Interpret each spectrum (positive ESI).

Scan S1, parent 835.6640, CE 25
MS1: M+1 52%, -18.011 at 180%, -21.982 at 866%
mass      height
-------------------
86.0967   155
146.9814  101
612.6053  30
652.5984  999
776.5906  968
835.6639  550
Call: Lipid SM 42:2;O2 (C47H93N2O6P, [M+Na]+); chains and positions are not fixed. RT 12.8 min.
Peak assignments: 835.6639 = precursor | 652.5984 = C42H79NNaO2+ (C5H14NO4P lost) | 146.9814 = C2H5NaO4P+ | 86.0967 = C5H12N+

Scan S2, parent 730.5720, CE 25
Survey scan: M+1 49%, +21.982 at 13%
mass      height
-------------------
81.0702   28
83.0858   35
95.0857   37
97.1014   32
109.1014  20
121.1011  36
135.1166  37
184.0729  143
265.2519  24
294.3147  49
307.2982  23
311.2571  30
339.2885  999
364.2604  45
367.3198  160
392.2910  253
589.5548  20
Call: The ion is C41H81NO7P+. Class: Glycerophospholipids. RT 12.8 min.
Peak assignments: 392.2910 = C24H40O4+• | 367.3198 = C23H43O3+ | 364.2604 = C18H39NO4P+ | 339.2885 = C21H39O3+ | 294.3147 = C20H40N+ | 184.0729 = C5H15NO4P+

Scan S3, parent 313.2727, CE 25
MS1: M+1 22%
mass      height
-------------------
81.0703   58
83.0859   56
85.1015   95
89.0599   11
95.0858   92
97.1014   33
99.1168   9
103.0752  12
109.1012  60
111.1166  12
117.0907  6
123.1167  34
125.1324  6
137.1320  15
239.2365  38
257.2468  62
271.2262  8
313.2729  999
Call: The ion is C19H37O3+. Class: Glycerolipids. Possibly formed in the source. RT 12.8 min.
Peak assignments: 313.2729 = precursor | 271.2262 = C16H31O3+ (C3H6 lost) | 257.2468 = C16H33O2+ (C3H4O lost) | 239.2365 = C16H31O+ (C3H6O2 lost) | 137.1320 = C10H17+ (C9H20O3 lost) | 125.1324 = C9H17+ (C10H20O3 lost) | 123.1167 = C9H15+ (C10H22O3 lost) | 117.0907 = C6H13O2+ (C13H24O lost) | 111.1166 = C8H15+ | 109.1012 = C8H13+ | 103.0752 = C5H11O2+ | 99.1168 = C7H15+ | 97.1014 = C7H13+ | 95.0858 = C7H11+ | 85.1015 = C6H13+ | 83.0859 = C6H11+ | 81.0703 = C6H9+

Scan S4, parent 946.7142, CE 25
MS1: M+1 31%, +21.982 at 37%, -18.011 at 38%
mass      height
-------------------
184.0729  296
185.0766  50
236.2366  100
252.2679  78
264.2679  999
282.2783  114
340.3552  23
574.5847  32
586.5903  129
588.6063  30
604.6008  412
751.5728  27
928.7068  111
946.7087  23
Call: C52H100NO13+; most likely C52H99NO13 as [M+H]+. No structure assigned. Class: Sphingolipids. RT 12.8 min.
Peak assignments: 946.7087 = precursor | 928.7068 = C52H98NO12+ (H2O lost) | 282.2783 = C18H36NO+ | 264.2679 = C18H34N+ | 252.2679 = C17H34N+ | 236.2366 = C16H30N+ | 184.0729 = C9H12O4+•

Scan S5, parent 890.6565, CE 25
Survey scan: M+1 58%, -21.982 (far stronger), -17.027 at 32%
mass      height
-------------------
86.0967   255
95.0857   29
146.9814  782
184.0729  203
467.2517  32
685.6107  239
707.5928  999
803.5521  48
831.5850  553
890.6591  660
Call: C50H94NNaO8P+; most likely C50H94NO8P as [M+Na]+. No structure assigned. Class: Glycerophospholipids. RT 12.9 min.
Peak assignments: 890.6591 = precursor | 707.5928 = C45H80NaO4+ (C5H14NO4P lost) | 685.6107 = C43H82NaO4+ | 146.9814 = C2H5NaO4P+ | 86.0967 = C5H12N+

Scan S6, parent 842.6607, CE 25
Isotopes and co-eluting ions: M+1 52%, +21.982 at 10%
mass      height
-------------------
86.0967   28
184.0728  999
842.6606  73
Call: C48H93NO8P+; most likely C48H92NO8P as [M+H]+. No structure assigned. Class: Glycerophospholipids. RT 12.9 min.
Peak assignments: 842.6606 = precursor | 184.0728 = C5H15NO4P+

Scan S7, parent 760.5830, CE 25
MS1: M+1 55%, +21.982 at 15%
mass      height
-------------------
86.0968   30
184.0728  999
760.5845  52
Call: C42H83NO8P+; most likely C42H82NO8P as [M+H]+. No structure assigned. Class: Glycerophospholipids. RT 12.9 min.
Peak assignments: 760.5845 = precursor | 184.0728 = C5H15NO4P+

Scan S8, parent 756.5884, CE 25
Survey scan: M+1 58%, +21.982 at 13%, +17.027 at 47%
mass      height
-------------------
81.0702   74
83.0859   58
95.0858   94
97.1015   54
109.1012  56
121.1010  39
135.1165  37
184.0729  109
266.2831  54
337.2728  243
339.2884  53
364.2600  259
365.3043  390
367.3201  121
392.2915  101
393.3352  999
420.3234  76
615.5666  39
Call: The ion is C43H83NO7P+. Class: Glycerophospholipids. RT 12.9 min.
Peak assignments: 420.3234 = C22H47NO4P+ | 393.3352 = C25H45O3+ | 392.2915 = C20H43NO4P+ | 367.3201 = C23H43O3+ | 365.3043 = C23H41O3+ | 364.2600 = C22H36O4+• | 339.2884 = C21H39O3+ | 337.2728 = C21H37O3+ | 184.0729 = C5H15NO4P+ | 109.1012 = C8H13+ | 97.1015 = C7H13+ | 95.0858 = C7H11+ | 83.0859 = C6H11+ | 81.0702 = C6H9+

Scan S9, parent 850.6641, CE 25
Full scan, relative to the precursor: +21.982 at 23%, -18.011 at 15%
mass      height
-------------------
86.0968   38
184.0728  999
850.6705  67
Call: Level 3: PC O-42:5 | C50H92NO7P | [M+H]+. Sum composition; the individual chains are not resolved. RT 12.9 min.
Peak assignments: 850.6705 = precursor | 184.0728 = C5H15NO4P+

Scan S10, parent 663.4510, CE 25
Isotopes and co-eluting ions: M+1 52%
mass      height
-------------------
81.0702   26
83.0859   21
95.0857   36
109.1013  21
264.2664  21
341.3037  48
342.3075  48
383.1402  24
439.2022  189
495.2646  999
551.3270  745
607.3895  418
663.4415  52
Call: Neutral formula C42H63O4P ([M+H]+); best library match Tris(2,4-di-tert-butylphenyl)phosphate, SMILES CC(C)(C)c1ccc(OP(=O)(Oc2ccc(C(C)(C)C)cc2C(C)(C)C)Oc2ccc(C(C)(C)C)cc2C(C)(C)C)c(C(C)(C)C)c1. Compound class: Organic acids and derivatives > Organic phosphoric acids and derivatives. RT 12.9 min.
Peak assignments: 607.3895 = C38H56O4P+ (C4H8 lost) | 551.3270 = C34H48O4P+ (C8H16 lost) | 495.2646 = C30H40O4P+ (C12H24 lost) | 439.2022 = C26H32O4P+ | 383.1402 = C22H24O4P+

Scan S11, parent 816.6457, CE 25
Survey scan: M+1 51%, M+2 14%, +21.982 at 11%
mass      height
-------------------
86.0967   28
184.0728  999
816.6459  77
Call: Fragments are those of a phosphatidylcholine. Mass fits PC 38:1, C46H90NO8P, as [M+H]+. RT 12.9 min.
Peak assignments: 816.6459 = precursor | 184.0728 = C5H15NO4P+

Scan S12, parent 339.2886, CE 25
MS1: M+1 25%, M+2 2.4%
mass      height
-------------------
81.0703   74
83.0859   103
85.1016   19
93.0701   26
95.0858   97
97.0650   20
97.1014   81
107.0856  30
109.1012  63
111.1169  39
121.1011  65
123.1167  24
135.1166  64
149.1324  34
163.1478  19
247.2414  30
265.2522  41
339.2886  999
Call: The ion is C21H39O3+. Class: Glycerolipids. Possibly formed in the source. RT 12.9 min.
Peak assignments: 339.2886 = precursor | 265.2522 = C18H33O+ (C3H6O2 lost) | 247.2414 = C18H31+ (C3H8O3 lost) | 163.1478 = C12H19+ (C9H20O3 lost) | 149.1324 = C11H17+ (C10H22O3 lost) | 135.1166 = C10H15+ | 123.1167 = C9H15+ | 121.1011 = C9H13+ | 111.1169 = C8H15+ | 109.1012 = C8H13+ | 107.0856 = C8H11+ | 97.1014 = C7H13+ | 97.0650 = C6H9O+ | 95.0858 = C7H11+ | 93.0701 = C7H9+ | 85.1016 = C6H13+ | 83.0859 = C6H11+ | 81.0703 = C6H9+

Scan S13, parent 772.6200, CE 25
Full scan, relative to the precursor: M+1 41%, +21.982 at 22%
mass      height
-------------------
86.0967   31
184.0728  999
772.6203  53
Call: Lipid PC O-36:2 (C44H86NO7P, [M+H]+); chains and positions are not fixed. RT 12.9 min.
Peak assignments: 772.6203 = precursor | 184.0728 = C5H15NO4P+

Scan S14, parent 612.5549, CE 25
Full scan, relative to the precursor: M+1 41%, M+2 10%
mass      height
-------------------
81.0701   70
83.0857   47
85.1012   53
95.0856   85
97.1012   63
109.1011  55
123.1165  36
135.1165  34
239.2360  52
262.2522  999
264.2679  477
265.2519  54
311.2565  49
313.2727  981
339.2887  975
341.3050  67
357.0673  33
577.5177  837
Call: The ion is C37H74NO5+. Class: Glycerolipids. RT 12.9 min.
Peak assignments: 577.5177 = C37H69O4+ (H2O + NH3 lost) | 341.3050 = C21H41O3+ | 339.2887 = C21H39O3+ | 265.2519 = C18H33O+ | 264.2679 = C18H34N+ | 262.2522 = C18H32N+ | 109.1011 = C8H13+ | 97.1012 = C7H13+ | 95.0856 = C7H11+ | 85.1012 = C6H13+ | 83.0857 = C6H11+ | 81.0701 = C6H9+

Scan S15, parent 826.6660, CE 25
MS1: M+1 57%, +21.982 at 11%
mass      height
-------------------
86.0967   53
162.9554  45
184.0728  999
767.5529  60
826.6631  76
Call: Level 3: PC O-40:3 | C48H92NO7P | [M+H]+. RT 12.9 min.
Peak assignments: 826.6631 = precursor | 184.0728 = C5H15NO4P+ | 86.0967 = C5H12N+

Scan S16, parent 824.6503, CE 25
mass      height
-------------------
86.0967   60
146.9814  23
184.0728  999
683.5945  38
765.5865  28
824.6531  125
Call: Lipid PC O-40:4 (C48H90NO7P, [M+H]+); chains and positions are not fixed. RT 12.9 min.
Peak assignments: 824.6531 = precursor | 184.0728 = C5H15NO4P+ | 86.0967 = C5H12N+

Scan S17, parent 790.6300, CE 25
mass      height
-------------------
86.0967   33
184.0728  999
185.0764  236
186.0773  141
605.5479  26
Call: The ion is C44H89NO8P+. Class: Glycerophospholipids. RT 12.9 min.
Peak assignments: 184.0728 = C5H15NO4P+

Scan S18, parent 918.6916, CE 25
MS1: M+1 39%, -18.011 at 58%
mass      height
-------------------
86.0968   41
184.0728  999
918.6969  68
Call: C54H97NO8P+; most likely C54H96NO8P as [M+H]+. No structure assigned. Class: Glycerophospholipids. RT 12.9 min.
Peak assignments: 918.6969 = precursor | 184.0728 = C5H15NO4P+ | 86.0968 = C5H12N+

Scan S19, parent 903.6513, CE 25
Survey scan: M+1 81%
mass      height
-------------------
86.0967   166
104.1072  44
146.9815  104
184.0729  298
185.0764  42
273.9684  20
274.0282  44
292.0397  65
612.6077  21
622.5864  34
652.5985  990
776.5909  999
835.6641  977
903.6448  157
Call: Unassigned. RT 12.9 min.

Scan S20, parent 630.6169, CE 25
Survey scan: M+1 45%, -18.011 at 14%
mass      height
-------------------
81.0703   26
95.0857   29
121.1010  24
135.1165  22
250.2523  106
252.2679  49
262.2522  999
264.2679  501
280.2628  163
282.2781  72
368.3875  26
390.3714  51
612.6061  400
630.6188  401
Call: The ion is C42H80NO2+. Class: Fatty Acyls. RT 12.9 min.
Peak assignments: 630.6188 = precursor | 612.6061 = C42H78NO+ (H2O lost) | 280.2628 = C18H34NO+ | 264.2679 = C18H34N+ | 262.2522 = C18H32N+ | 252.2679 = C17H34N+ | 250.2523 = C17H32N+

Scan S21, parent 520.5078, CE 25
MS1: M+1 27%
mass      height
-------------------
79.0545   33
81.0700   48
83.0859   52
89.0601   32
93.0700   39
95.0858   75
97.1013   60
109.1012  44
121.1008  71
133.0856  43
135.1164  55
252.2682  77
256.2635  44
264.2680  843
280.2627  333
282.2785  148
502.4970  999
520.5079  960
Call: Cer 18:1;O2/16:0, C34H67NO3, [M+H-H2O]+; ceramide by its class-specific fragments. RT 12.9 min.
Peak assignments: 520.5079 = precursor | 502.4970 = C34H64NO+ (H2O lost) | 282.2785 = C18H36NO+ | 280.2627 = C18H34NO+ | 264.2680 = C18H34N+ | 256.2635 = C16H34NO+ | 252.2682 = C17H34N+ | 135.1164 = C10H15+ | 121.1008 = C9H13+ | 109.1012 = C8H13+ | 97.1013 = C7H13+ | 95.0858 = C7H11+ | 83.0859 = C6H11+ | 81.0700 = C6H9+

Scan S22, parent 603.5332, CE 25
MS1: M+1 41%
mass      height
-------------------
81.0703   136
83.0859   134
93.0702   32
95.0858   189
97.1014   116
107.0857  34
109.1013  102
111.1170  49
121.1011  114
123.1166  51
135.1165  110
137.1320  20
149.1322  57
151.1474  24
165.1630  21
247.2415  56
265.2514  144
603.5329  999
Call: C39H71O4+; most likely C39H72O5 as [M+H-H2O]+. No structure assigned. Class: Glycerolipids. RT 12.9 min.
Peak assignments: 603.5329 = precursor | 247.2415 = C18H31+ | 165.1630 = C12H21+ | 151.1474 = C11H19+ | 149.1322 = C11H17+ | 137.1320 = C10H17+ | 135.1165 = C10H15+ | 123.1166 = C9H15+ | 121.1011 = C9H13+ | 111.1170 = C8H15+ | 109.1013 = C8H13+ | 107.0857 = C8H11+ | 97.1014 = C7H13+ | 95.0858 = C7H11+ | 93.0702 = C7H9+ | 83.0859 = C6H11+ | 81.0703 = C6H9+

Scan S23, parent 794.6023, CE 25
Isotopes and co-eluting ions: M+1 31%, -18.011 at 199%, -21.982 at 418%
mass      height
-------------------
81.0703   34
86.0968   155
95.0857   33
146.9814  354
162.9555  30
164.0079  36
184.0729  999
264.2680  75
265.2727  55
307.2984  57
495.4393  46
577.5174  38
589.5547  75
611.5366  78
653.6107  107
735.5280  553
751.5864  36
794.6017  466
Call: The ion is C44H86NNaO7P+. Class: Glycerophospholipids. RT 12.9 min.
Peak assignments: 794.6017 = precursor | 735.5280 = C41H77NaO7P+ (C3H9N lost) | 611.5366 = C39H72NaO3+ (C5H14NO4P lost) | 495.4393 = C29H60NaO4+ | 264.2680 = C18H34N+ | 146.9814 = C2H5NaO4P+ | 86.0968 = C5H12N+

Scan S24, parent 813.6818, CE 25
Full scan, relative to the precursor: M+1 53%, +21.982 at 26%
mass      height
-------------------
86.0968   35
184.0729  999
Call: C47H94N2O6P+; most likely C47H93N2O6P as [M+H]+. No structure assigned. Class: Sphingolipids. RT 12.9 min.
Peak assignments: 184.0729 = C5H15NO4P+

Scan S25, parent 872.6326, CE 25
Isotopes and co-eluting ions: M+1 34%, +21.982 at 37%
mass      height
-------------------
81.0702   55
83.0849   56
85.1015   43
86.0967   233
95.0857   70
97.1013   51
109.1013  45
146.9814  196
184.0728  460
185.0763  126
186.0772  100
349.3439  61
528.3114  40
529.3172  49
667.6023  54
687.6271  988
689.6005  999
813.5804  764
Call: C48H91NO10P+; most likely C48H90NO10P as [M+H]+. No structure assigned. Class: Glycerophospholipids. RT 12.9 min.
Peak assignments: 689.6005 = C44H82O3P+ (C4H9NO7 lost) | 687.6271 = C45H83O4+ (C3H8NO6P lost) | 667.6023 = C45H79O3+ | 184.0728 = C5H15NO4P+ | 109.1013 = C8H13+ | 97.1013 = C7H13+ | 95.0857 = C7H11+ | 86.0967 = C5H12N+ | 85.1015 = C6H13+ | 83.0849 = C6H11+ | 81.0702 = C6H9+

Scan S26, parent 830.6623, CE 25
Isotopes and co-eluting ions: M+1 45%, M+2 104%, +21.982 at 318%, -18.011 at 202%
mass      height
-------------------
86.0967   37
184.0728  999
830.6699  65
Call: The ion is C47H93NO8P+. Class: Glycerophospholipids. RT 12.9 min.
Peak assignments: 830.6699 = precursor | 184.0728 = C5H15NO4P+

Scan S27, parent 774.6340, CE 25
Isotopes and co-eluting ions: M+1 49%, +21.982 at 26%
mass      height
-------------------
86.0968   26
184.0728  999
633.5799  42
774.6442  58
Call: ether phosphatidylcholine; PC O-36:1; C44H88NO7P; [M+H]+. RT 12.9 min.
Peak assignments: 774.6442 = precursor | 633.5799 = C41H77O4+ (C3H12NO3P lost) | 184.0728 = C5H15NO4P+

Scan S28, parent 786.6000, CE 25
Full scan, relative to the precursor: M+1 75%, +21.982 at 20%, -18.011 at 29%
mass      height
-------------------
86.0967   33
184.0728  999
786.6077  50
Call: The ion is C44H85NO8P+. Class: Glycerophospholipids. RT 12.9 min.
Peak assignments: 786.6077 = precursor | 184.0728 = C5H15NO4P+

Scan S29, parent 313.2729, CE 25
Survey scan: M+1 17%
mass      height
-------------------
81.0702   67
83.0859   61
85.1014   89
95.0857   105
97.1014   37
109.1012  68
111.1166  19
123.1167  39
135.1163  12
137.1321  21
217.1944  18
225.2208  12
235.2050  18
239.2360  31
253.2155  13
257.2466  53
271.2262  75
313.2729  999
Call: The ion is C19H37O3+. RT 13.0 min.
Peak assignments: 313.2729 = precursor | 271.2262 = C16H31O3+ (C3H6 lost) | 253.2155 = C16H29O2+ (C3H8O lost) | 235.2050 = C16H27O+ (C3H10O2 lost) | 225.2208 = C15H29O+ (C4H8O2 lost) | 217.1944 = C16H25+ (C3H12O3 lost) | 137.1321 = C10H17+ (C9H20O3 lost) | 135.1163 = C10H15+ (C9H22O3 lost) | 123.1167 = C9H15+ (C10H22O3 lost) | 111.1166 = C8H15+ | 109.1012 = C8H13+ | 97.1014 = C7H13+ | 95.0857 = C7H11+ | 85.1014 = C6H13+ | 83.0859 = C6H11+ | 81.0702 = C6H9+

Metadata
Organism: Homo sapiens
Acquired on: ABI Sciex 6600 TripleTOF
Study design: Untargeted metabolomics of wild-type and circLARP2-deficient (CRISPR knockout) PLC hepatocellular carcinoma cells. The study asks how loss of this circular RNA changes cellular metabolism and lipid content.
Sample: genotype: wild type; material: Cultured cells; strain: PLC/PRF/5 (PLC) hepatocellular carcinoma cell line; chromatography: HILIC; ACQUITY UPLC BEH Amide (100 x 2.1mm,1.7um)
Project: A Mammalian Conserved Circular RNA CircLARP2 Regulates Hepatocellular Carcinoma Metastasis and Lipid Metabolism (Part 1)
